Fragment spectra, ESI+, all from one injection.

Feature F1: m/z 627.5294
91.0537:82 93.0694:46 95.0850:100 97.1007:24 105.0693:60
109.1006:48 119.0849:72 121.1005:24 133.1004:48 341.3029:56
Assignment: Likely formula C41H72O5 ([M+H-H2O]+, ion C41H71O4+). tR 3376 s.
Peak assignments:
  91.0537 C7H7+
  93.0694 C7H9+
  95.0850 C7H11+
  97.1007 C7H13+
  105.0693 C8H9+
  109.1006 C8H13+
  119.0849 C9H11+
  121.1005 C9H13+
  133.1004 C10H13+
  341.3029 C21H41O3+

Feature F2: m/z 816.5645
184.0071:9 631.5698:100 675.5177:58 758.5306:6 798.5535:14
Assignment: Likely formula C44H82NO10P ([M+H]+, ion C44H83NO10P+). tR 3210 s.
Peak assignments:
  675.5177 C41H71O7+ loss of C3H12NO3P
  758.5306 C41H77NO9P+ loss of C3H6O

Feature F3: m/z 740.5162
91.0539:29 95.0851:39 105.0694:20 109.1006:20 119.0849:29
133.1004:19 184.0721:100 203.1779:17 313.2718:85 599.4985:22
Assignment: Composition C41H75NO8P+; not identified further. Likely class: Glycerophospholipids. tR 3170 s.
Peak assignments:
  91.0539 C7H7+
  95.0851 C7H11+
  105.0694 C8H9+
  109.1006 C8H13+
  119.0849 C9H11+
  133.1004 C10H13+
  184.0721 C5H15NO4P+
  203.1779 C15H23+
  313.2718 C19H37O3+
  599.4985 C39H67O4+ loss of C2H8NO4P

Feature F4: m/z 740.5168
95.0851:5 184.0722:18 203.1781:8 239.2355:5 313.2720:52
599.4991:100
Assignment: Composition C41H75NO8P+; not identified further. tR 3232 s.
Peak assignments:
  95.0851 C7H11+
  184.0722 C5H15NO4P+
  203.1781 C15H23+
  239.2355 C16H31O+
  313.2720 C19H37O3+
  599.4991 C39H67O4+ loss of C2H8NO4P

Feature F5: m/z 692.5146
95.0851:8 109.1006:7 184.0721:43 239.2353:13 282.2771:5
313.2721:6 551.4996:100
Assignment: Composition C37H75NO8P+; not identified further. Likely class: Glycerophospholipids. tR 3316 s.
Peak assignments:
  95.0851 C7H11+
  109.1006 C8H13+
  184.0721 C5H15NO4P+
  239.2353 C16H31O+
  282.2771 C18H36NO+
  313.2721 C19H37O3+
  551.4996 C35H67O4+ loss of C2H8NO4P

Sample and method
Organism or sample type: Mus musculus
Preparation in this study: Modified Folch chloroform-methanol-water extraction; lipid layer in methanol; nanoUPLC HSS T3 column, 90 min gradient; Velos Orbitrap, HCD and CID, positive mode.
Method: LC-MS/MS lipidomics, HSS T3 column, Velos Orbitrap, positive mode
Material: lung
Strain: C57BL/6J
Study: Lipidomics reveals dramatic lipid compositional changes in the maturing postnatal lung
